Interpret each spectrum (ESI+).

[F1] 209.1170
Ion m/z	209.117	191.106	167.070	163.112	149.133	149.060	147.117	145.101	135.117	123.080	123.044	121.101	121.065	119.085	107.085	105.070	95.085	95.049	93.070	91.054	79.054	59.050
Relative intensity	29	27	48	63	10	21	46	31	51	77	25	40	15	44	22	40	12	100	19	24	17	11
assignment	precursor	C12H15O2+ (H2O lost)	C9H11O3+ (C3H6 lost)	C11H15O+ (CH2O2 lost)	-	C9H9O2+ (C3H8O lost)	C11H15+ (CH2O3 lost)	C11H13+ (CH2O2 + H2O lost)	-	C8H11O+ (C4H6O2 lost)	C7H7O2+ (C5H10O lost)	-	C8H9O+ (C4H8O2 lost)	C9H11+ (C3H6O3 lost)	C8H11+	C8H9+	C7H11+	C6H7O+	C7H9+	C7H7+	C6H7+	C3H7O+
Identity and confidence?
Composition C12H17O3+; not identified further. Estimated probability 1.00. RT 7.6 min.

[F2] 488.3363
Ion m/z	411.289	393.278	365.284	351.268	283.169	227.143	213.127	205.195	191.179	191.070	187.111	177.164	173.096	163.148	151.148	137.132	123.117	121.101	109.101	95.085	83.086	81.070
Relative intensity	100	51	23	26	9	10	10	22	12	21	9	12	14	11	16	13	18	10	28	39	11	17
assignment	C27H39O3+ (C2H7NO2 lost)	C27H37O2+ (C2H9NO3 lost)	C26H37O+	C25H35O+	C19H23O2+	C16H19O+	C15H17O+	C15H25+	C14H23+	C11H11O3+	C13H15O+	C13H21+	C12H13O+	C12H19+	C11H19+	C10H17+	-	-	C8H13+	C7H11+	C6H11+	C6H9+
Best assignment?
Composition C29H46NO5+; not identified further. Estimated probability 1.00. RT 7.7 min.

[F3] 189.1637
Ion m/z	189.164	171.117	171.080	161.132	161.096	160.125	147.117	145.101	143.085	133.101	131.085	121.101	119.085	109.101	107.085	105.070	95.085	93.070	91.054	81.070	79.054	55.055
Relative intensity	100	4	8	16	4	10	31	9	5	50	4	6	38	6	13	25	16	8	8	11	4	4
assignment	precursor	-	-	C12H17+ (C2H4 lost)	-	C12H16+•	C11H15+ (C3H6 lost)	C11H13+ (C3H8 lost)	-	-	C10H11+ (C4H10 lost)	-	C9H11+ (C5H10 lost)	C8H13+ (C6H8 lost)	C8H11+ (C6H10 lost)	C8H9+ (C6H12 lost)	C7H11+ (C7H10 lost)	C7H9+ (C7H12 lost)	C7H7+ (C7H14 lost)	C6H9+	C6H7+	C4H7+
Annotation?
Composition C14H21+; not identified further. Estimated probability 1.00. RT 7.7 min.

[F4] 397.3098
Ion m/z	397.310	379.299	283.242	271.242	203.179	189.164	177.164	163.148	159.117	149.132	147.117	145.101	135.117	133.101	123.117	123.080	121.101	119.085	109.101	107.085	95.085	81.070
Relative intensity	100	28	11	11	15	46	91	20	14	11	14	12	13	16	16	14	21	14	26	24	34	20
assignment	precursor	C27H39O+ (H2O lost)	C21H31+	C20H31+	C15H23+	C14H21+	C13H21+	C12H19+	C12H15+	C11H17+	C11H15+	C11H13+	-	-	-	C8H11O+	-	C9H11+	C8H13+	C8H11+	C7H11+	C6H9+
What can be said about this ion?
Composition C27H41O2+; not identified further. Estimated probability 1.00. RT 7.7 min.

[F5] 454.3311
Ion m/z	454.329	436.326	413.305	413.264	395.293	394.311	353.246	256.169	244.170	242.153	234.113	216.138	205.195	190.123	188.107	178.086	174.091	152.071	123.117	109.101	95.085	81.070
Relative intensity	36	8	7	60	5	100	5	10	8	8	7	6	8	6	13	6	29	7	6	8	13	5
assignment	precursor	-	C27H41O3+ (C2H3N lost)	-	C27H39O2+ (C2H5NO lost)	C27H40NO+ (C2H4O2 lost)	C24H33O2+	C17H22NO+	C16H22NO+	C16H20NO+	C13H16NO3+	C14H18NO+	C15H25+	C12H16NO+	C12H14NO+	C10H12NO2+	C11H12NO+	C8H10NO2+	-	C8H13+	C7H11+	C6H9+
Best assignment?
Composition C29H44NO3+; not identified further. Estimated probability 0.98. RT 7.7 min.

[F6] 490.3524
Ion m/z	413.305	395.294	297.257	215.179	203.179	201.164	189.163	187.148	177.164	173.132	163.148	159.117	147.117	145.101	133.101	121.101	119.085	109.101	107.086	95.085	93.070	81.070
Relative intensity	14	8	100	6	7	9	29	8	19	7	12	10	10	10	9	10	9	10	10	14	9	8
assignment	C27H41O3+ (C2H7NO2 lost)	C27H39O2+ (C2H9NO3 lost)	C22H33+	C16H23+	C15H23+	C15H21+	C14H21+	C14H19+	C13H21+	C13H17+	C12H19+	C12H15+	C11H15+	C11H13+	-	-	C9H11+	C8H13+	C8H11+	C7H11+	C7H9+	C6H9+
What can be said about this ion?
Composition C29H48NO5+; not identified further. Estimated probability 0.99. RT 7.7 min.

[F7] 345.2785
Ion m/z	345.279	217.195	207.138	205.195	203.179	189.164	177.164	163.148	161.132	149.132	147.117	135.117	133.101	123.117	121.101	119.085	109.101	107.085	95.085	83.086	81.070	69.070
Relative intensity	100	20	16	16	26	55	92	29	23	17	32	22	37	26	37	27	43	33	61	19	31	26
assignment	precursor	C16H25+	C13H19O2+	C15H25+	C15H23+	C14H21+	C13H21+	C12H19+	C12H17+	C11H17+	C11H15+	-	-	-	-	C9H11+	C8H13+	C8H11+	C7H11+	C6H11+	C6H9+	C5H9+
What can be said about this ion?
Composition C23H37O2+; not identified further. Estimated probability 0.99. RT 7.7 min.

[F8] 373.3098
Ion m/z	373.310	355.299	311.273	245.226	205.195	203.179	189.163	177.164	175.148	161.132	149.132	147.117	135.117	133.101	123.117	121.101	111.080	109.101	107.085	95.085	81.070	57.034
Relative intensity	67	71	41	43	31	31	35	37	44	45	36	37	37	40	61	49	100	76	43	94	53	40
assignment	precursor	C25H39O+ (H2O lost)	C23H35+ (C2H6O2 lost)	C18H29+	C15H25+	C15H23+	C14H21+	C13H21+	C13H19+	C12H17+	C11H17+	C11H15+	-	-	-	-	C7H11O+	C8H13+	C8H11+	C7H11+	C6H9+	C3H5O+
Annotation?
Composition C25H41O2+; not identified further. Estimated probability 0.99. RT 7.7 min.

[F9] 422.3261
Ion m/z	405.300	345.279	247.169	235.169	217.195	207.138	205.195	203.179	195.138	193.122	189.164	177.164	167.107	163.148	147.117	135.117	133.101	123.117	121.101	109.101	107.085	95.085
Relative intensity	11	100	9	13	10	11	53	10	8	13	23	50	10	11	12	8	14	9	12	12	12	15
assignment	C25H41O4+ (NH3 lost)	C23H37O2+ (C2H7NO2 lost)	C16H23O2+	C15H23O2+	C16H25+	C13H19O2+	C15H25+	C15H23+	C12H19O2+	C12H17O2+	C14H21+	C13H21+	C10H15O2+	C12H19+	C11H15+	-	-	-	-	C8H13+	C8H11+	C7H11+
Identity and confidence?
Composition C25H44NO4+; not identified further. Estimated probability 0.99. RT 7.8 min.

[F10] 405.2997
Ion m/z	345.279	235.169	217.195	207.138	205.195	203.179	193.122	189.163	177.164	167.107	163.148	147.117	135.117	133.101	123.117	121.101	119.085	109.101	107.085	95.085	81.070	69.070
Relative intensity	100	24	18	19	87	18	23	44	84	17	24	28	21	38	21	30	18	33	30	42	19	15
assignment	C23H37O2+ (C2H4O2 lost)	C15H23O2+	C16H25+	C13H19O2+	C15H25+	C15H23+	C12H17O2+	C14H21+	C13H21+	C10H15O2+	C12H19+	C11H15+	-	-	-	-	C9H11+	C8H13+	C8H11+	C7H11+	C6H9+	C5H9+
Identity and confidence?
Composition C25H41O4+; not identified further. Estimated probability 1.00. RT 7.8 min.

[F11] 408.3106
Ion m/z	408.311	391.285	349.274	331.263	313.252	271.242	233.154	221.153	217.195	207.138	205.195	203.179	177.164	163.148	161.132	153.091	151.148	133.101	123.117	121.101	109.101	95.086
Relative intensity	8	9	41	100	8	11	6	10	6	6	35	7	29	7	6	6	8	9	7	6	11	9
assignment	precursor	C24H39O4+ (NH3 lost)	C22H37O3+ (C2H5NO lost)	C22H35O2+ (C2H7NO2 lost)	C22H33O+ (C2H9NO3 lost)	C20H31+	C15H21O2+	C14H21O2+	C16H25+	C13H19O2+	C15H25+	C15H23+	C13H21+	C12H19+	C12H17+	C9H13O2+	C11H19+	-	-	-	C8H13+	C7H11+
Best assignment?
Ion C24H42NO4+, likely [M+NH4]+ of C24H38O4; structure open. Estimated probability 0.97. RT 7.8 min.

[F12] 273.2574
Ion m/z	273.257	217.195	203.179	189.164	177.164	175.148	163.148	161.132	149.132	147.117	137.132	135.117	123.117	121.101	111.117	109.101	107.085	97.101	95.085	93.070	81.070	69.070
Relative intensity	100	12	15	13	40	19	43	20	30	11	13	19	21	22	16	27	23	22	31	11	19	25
assignment	precursor	C16H25+ (C4H8 lost)	C15H23+ (C5H10 lost)	C14H21+ (C6H12 lost)	C13H21+ (C7H12 lost)	C13H19+ (C7H14 lost)	C12H19+	C12H17+	C11H17+	C11H15+	C10H17+	-	-	-	C8H15+	C8H13+	C8H11+	C7H13+	C7H11+	C7H9+	C6H9+	C5H9+
What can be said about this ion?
Composition C20H33+; not identified further. Estimated probability 1.00. RT 7.8 min.

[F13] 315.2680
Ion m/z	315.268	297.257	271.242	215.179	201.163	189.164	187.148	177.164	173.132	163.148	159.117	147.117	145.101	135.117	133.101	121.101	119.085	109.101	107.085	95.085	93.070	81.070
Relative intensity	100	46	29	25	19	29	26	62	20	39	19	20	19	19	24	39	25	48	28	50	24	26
assignment	precursor	C22H33+ (H2O lost)	C20H31+ (C2H4O lost)	C16H23+	C15H21+	C14H21+	C14H19+	C13H21+	C13H17+	C12H19+	C12H15+	C11H15+	C11H13+	-	-	-	C9H11+	C8H13+	C8H11+	C7H11+	C7H9+	C6H9+
Identity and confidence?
Composition C22H35O+; not identified further. Likely class: Steroids and steroid derivatives. Estimated probability 1.00. RT 7.8 min.
Structure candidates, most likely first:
Ganaxolone, CC(=O)C1CCC2C3CCC4CC(C)(O)CCC4(C)C3CCC12C as [M+H-H2O]+ 0.22
CC(=O)C1CCC2C3CC=C4CC(C)CCC4(C)C3CCC12C as [M+H]+ 0.19
CC(=O)C1CCC2C1(C)CCC1C3(C)CCC(O)CC3CCC12C as [M+H-H2O]+ 0.07
CC=C1CCC2C3CCC4CC(C)(O)CCC4(C)C3CC(O)C12C as [M+H-H2O]+ 0.07
CC(CO)C1CCC2C3CC=C4CC(O)CCC4(C)C3CCC12C as [M+H-H2O]+ 0.07
other 0.38

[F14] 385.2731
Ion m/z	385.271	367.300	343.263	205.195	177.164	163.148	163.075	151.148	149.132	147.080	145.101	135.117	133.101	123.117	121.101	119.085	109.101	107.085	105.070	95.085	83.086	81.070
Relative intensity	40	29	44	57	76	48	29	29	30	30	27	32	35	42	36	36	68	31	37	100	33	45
assignment	precursor	-	C23H35O2+ (C2H2O lost)	C15H25+	C13H21+	C12H19+	C10H11O2+	C11H19+	C11H17+	C10H11O+	C11H13+	-	-	-	-	C9H11+	C8H13+	C8H11+	C8H9+	C7H11+	C6H11+	C6H9+
What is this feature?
Composition C25H37O3+; not identified further. Estimated probability 1.00. RT 7.8 min.

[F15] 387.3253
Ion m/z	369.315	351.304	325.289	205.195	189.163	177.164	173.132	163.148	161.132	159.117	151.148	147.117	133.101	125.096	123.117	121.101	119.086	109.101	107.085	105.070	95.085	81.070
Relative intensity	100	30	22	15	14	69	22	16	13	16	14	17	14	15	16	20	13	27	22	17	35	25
assignment	C26H41O+ (H2O lost)	C26H39+ (2 H2O lost)	C24H37+ (C2H6O2 lost)	C15H25+	C14H21+	C13H21+	C13H17+	C12H19+	C12H17+	C12H15+	C11H19+	C11H15+	-	C8H13O+	-	-	C9H11+	C8H13+	C8H11+	C8H9+	C7H11+	C6H9+
Annotation?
Composition C26H43O2+; not identified further. Estimated probability 1.00. RT 7.8 min.

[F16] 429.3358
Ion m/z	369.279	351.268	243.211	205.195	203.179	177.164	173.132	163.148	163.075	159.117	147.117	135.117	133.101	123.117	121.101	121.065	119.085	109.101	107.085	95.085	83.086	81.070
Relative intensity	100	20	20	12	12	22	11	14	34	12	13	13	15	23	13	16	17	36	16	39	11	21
assignment	C25H37O2+ (C3H8O lost)	C25H35O+ (C3H10O2 lost)	C18H27+	C15H25+	C15H23+	C13H21+	C13H17+	C12H19+	C10H11O2+	C12H15+	C11H15+	-	-	-	-	C8H9O+	C9H11+	C8H13+	C8H11+	C7H11+	C6H11+	C6H9+
Annotation?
Composition C28H45O3+; not identified further. Estimated probability 0.99. RT 7.8 min.

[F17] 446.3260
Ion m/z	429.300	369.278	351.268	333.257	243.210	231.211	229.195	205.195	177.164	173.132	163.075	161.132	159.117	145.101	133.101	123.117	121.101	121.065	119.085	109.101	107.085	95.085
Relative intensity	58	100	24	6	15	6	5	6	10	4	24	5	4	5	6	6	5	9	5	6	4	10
assignment	C27H41O4+ (NH3 lost)	C25H37O2+ (C2H7NO2 lost)	C25H35O+ (C2H9NO3 lost)	C25H33+	C18H27+	C17H27+	C17H25+	C15H25+	C13H21+	C13H17+	C10H11O2+	C12H17+	C12H15+	C11H13+	-	-	-	C8H9O+	C9H11+	C8H13+	C8H11+	C7H11+
What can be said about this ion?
Composition C27H44NO4+; not identified further. Estimated probability 1.00. RT 7.9 min.

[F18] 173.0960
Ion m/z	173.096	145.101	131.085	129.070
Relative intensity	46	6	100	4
assignment	precursor	C11H13+ (CO lost)	C10H11+ (C2H2O lost)	-
Annotation?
Composition C12H13O+; not identified further. Estimated probability 1.00. RT 7.9 min.

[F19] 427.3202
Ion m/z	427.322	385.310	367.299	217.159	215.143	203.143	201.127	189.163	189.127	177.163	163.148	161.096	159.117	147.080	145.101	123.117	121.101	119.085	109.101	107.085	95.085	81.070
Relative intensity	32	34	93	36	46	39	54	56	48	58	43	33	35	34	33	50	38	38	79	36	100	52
assignment	precursor	C26H41O2+ (C2H2O lost)	C26H39O+ (C2H4O2 lost)	C15H21O+	C15H19O+	C14H19O+	C14H17O+	C14H21+	C13H17O+	C13H21+	C12H19+	C11H13O+	C12H15+	C10H11O+	C11H13+	-	-	C9H11+	C8H13+	C8H11+	C7H11+	C6H9+
Best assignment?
Composition C28H43O3+; not identified further. Estimated probability 0.99. RT 7.9 min.

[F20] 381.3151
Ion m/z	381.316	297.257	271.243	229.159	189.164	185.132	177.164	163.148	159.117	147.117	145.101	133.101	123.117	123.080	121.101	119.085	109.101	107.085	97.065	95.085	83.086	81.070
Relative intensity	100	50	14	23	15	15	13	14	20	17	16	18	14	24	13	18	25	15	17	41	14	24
assignment	precursor	C22H33+ (C5H8O lost)	C20H31+	C16H21O+	C14H21+	C14H17+	C13H21+	C12H19+	C12H15+	C11H15+	C11H13+	-	-	C8H11O+	-	C9H11+	C8H13+	C8H11+	C6H9O+	C7H11+	C6H11+	C6H9+
Best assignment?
Composition C27H41O+; not identified further. Estimated probability 1.00. RT 7.9 min.

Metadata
Source given for the study: environmental samples
Mass spectrometer: Q Exactive
Preparation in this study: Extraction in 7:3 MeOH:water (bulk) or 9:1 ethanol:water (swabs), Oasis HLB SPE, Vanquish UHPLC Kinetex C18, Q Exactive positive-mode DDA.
Run details: method: C18 reversed-phase, positive mode, Q Exactive DDA
Title: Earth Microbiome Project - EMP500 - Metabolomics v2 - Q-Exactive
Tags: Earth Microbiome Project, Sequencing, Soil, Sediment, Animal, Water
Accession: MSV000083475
